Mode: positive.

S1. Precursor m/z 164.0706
[103.0582,9] [108.0819,5][C7H10N+ (C2O2 lost)] [117.0456,5] [118.0643,14][C8H8N+ (CH2O2 lost)] [126.0555,10][C6H8NO2+ (C3H2 lost)] [136.0747,100][C8H10NO+ (CO lost)] [137.0767,21] [146.0589,61][C9H8NO+ (H2O lost)] [147.0597,7] [155.0571,5]
-> Composition C9H10NO2+; not identified further. It comes off at 3.3 min.

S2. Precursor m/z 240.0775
[115.0177,5] [115.0546,36][C9H7+ (C3H8ClNO2 lost)] [116.0607,35] [117.0703,21][C9H9+ (C3H6ClNO2 lost)] [125.0148,75][C7H6Cl+ (C5H9NO2 lost)] [126.0129,6] [127.0096,14] [128.0658,5] [137.0140,7][C8H6Cl+ (C4H9NO2 lost)] [138.9961,18] [139.0311,5][C8H8Cl+ (C4H7NO2 lost)] [141.0692,32][C11H9+ (CH6ClNO2 lost)] [142.0768,96] [143.0830,10] [144.0567,6][C7H11ClN+ (C5H4O2 lost)] [149.0120,7] [151.0301,100][C9H8Cl+ (C3H7NO2 lost)] [152.0334,13] [152.0631,7] [153.0278,25] [158.0655,5] [162.0278,5] [164.0241,5][C9H7ClN+ (C3H8O2 lost)] [165.0109,7][C9H6ClO+ (C3H9NO lost)] [166.0414,5][C9H9ClN+ (C3H6O2 lost)] [169.0773,9][C10H14Cl+ (C2HNO2 lost)] [170.0698,8] [177.0480,49][C11H10Cl+ (CH5NO2 lost)] [178.0506,13] [179.0298,20] [181.0197,5] [187.0313,5][C12H8Cl+ (2 H2O + NH3 lost)] [195.0525,21] [205.0418,7][C12H10ClO+ (H2O + NH3 lost)] [207.0461,5] [222.0708,5]
-> Composition C12H15ClNO2+; not identified further. It comes off at 0.6 min.

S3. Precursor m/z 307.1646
[95.0880,12] [108.0420,45] [109.0491,16][C3H9O4+ (C13H14N2 lost)] [122.0350,12] [122.0588,100][C7H8NO+ (C9H15NO3 lost)] [124.0735,13][C7H10NO+ (C9H13NO3 lost)] [136.0758,34][C8H10NO+ (C8H13NO3 lost)] [138.0930,95] [140.0930,16] [140.1063,19][C8H14NO+ (C8H9NO3 lost)] [150.0546,66][C8H8NO2+ (C8H15NO2 lost)] [151.0598,21] [160.0717,31] [164.0727,52] [173.0839,14] [174.0955,35] [174.1273,13][C12H16N+ (C4H7NO4 lost)] [187.0944,13][C9H15O4+ (C7H8N2 lost)] [188.1024,11] [202.0832,17] [202.1240,84][C13H16NO+ (C3H7NO3 lost)] [215.0952,18] [216.1028,45][C13H14NO2+ (C3H9NO2 lost)] [216.1360,30][C14H18NO+ (C2H5NO3 lost)] [229.1304,11] [230.1180,79][C14H16NO2+ (C2H7NO2 lost)] [231.1203,19] [244.0974,24][C14H14NO3+ (C2H9NO lost)] [244.1314,63][C15H18NO2+ (CH5NO2 lost)] [245.1397,23] [249.0789,11] [261.1566,11][C15H21N2O2+ (CH2O2 lost)] [272.1302,46][C16H18NO3+ (H2O + NH3 lost)] [273.1334,15] [289.1551,46][C16H21N2O3+ (H2O lost)] [290.1537,19]
-> Composition C16H23N2O4+; not identified further. It comes off at 3.7 min.

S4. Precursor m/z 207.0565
[115.0541,6][C9H7+ (C3H5ClO lost)] [116.0607,11] [125.0148,100][C7H6Cl+ (C5H6O lost)] [126.0186,9] [127.0120,27] [128.0630,12] [129.0693,16][C10H9+ (C2H3ClO lost)] [130.0763,6] [137.0159,6][C8H6Cl+ (C4H6O lost)] [138.9937,16][C7H4ClO+ (C5H8 lost)] [140.0007,3] [141.0106,12][C7H6ClO+ (C5H6 lost)] [142.0149,2] [142.0753,4] [143.0093,4] [143.0740,6] [144.0580,4] [144.0922,7] [145.0661,2] [151.0316,10][C9H8Cl+ (C3H4O lost)] [152.0607,7] [153.0295,4] [153.0697,16][C12H9+ (H3ClO lost)] [154.0771,13] [155.0720,2] [163.0295,10][C10H8Cl+ (C2H4O lost)] [165.0103,22][C9H6ClO+ (C3H6 lost)] [166.0173,2] [167.0075,7] [167.0447,2] [172.0858,4] [178.0431,2] [179.0638,4] [189.0448,5][C12H10Cl+ (H2O lost)] [207.0527,8]
-> Composition C12H12ClO+; not identified further. This ion alone may not settle the call. It comes off at 2.6 min.

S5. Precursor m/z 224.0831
[115.0533,4] [116.0613,4] [125.0148,100][C7H6Cl+ (C5H9NO lost)] [126.0185,8] [127.0116,30] [128.0613,6] [129.0685,6][C10H9+ (C2H6ClNO lost)] [130.0777,7] [138.0100,2] [138.9929,5][C7H4ClO+ (C5H11N lost)] [141.0098,6][C7H6ClO+ (C5H9N lost)] [143.0080,2] [143.0721,3] [143.0866,2] [144.0923,5] [151.0295,11][C9H8Cl+ (C3H7NO lost)] [152.0610,2] [153.0251,3] [153.0703,8] [154.0766,13] [163.0311,12][C10H8Cl+ (C2H7NO lost)] [165.0117,9] [179.0612,11][C11H12Cl+ (CH3NO lost)] [180.0667,3] [181.0575,5] [189.0492,6] [191.0430,3] [206.0729,4][C12H13ClN+ (H2O lost)] [207.0586,11][C12H12ClO+ (NH3 lost)] [208.0629,3] [209.0541,4]
-> Composition C12H15ClNO+; not identified further. It comes off at 3.4 min.

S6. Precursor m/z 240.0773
[100.1116,9] [115.0532,6][C9H7+ (C3H8ClNO2 lost)] [125.0151,8][C7H6Cl+ (C5H9NO2 lost)] [131.0502,7][C9H7O+ (C3H8ClNO lost)] [131.0860,6][C10H11+ (C2H4ClNO2 lost)] [132.0540,9] [140.0593,4] [141.0097,100][C7H6ClO+ (C5H9NO lost)] [142.0120,10] [142.0690,6] [143.0099,16] [143.0768,4] [144.0515,6] [145.0478,4] [145.0669,5] [151.0349,6] [155.0517,5] [159.0818,8][C11H11O+ (CH4ClNO lost)] [160.0847,14] [167.0266,11][C9H8ClO+ (C3H7NO lost)] [168.0545,7] [170.0688,11] [178.0223,5] [178.0436,10] [179.0257,29][C10H8ClO+ (C2H7NO lost)] [180.0193,4][C9H7ClNO+ (C3H8O lost)] [188.0875,5] [195.0026,6] [195.0573,12][C11H12ClO+ (CH3NO lost)] [197.0648,5] [198.1060,10] [203.0273,5] [205.0394,7][C12H10ClO+ (H2O + NH3 lost)] [222.0706,4] [223.0518,11][C12H12ClO2+ (NH3 lost)] [225.0491,5]
-> Composition C12H15ClNO2+; not identified further. It comes off at 2.5 min.

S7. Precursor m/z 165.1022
[103.0511,11] [105.0426,3] [105.0710,37][C8H9+ (CH4N2O lost)] [106.0639,35][C7H8N+ (C2H5NO lost)] [107.0728,100] [108.0773,4] [118.9635,3] [120.0780,11] [121.0836,4] [122.0929,15] [123.0782,4] [124.0845,3] [146.0489,2] [148.0745,5][C9H10NO+ (NH3 lost)]
-> C9H13N2O+; most likely C9H12N2O as [M+H]+. No structure assigned. Likely class: Benzene and substituted derivatives. It comes off at 2.5 min.

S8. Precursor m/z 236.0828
[115.0519,6] [116.0570,6] [117.0660,5] [125.0130,6] [137.0099,6] [141.0692,27][C11H9+ (C2H6ClNO lost)] [142.0761,100] [143.0823,15] [144.0838,4] [146.0564,4] [149.0179,7] [151.0342,8] [152.0227,5] [158.0947,18][C11H12N+ (C2H3ClO lost)] [159.0869,6] [162.0229,10] [165.0470,6][C10H10Cl+ (C3H5NO lost)] [166.0462,7] [169.0728,12] [170.0723,21][C9H13ClN+ (C4H2O lost)] [177.0460,52][C11H10Cl+ (C2H5NO lost)] [178.0469,10] [179.0414,19] [180.0358,5] [181.0435,6] [193.0675,22] [194.0710,77][C11H13ClN+ (C2H2O lost)] [195.0735,14] [196.0729,15] [205.0398,28][C12H10ClO+ (CH5N lost)] [206.0425,8] [207.0389,6] [208.0883,30][C12H15ClN+ (CO lost)] [209.0937,5] [210.0874,4] [236.0830,34][C13H15ClNO+ (precursor)]
-> Composition C13H15ClNO+; not identified further. It comes off at 1.6 min.

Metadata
Source given for the study: animalia
MS platform: maXis
Preparation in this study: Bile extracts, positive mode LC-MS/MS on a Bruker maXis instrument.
Method: positive mode LC-MS/MS, maXis
Material: bile
Study: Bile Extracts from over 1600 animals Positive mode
Tags: Bile Acids, Animals, Bile Salts
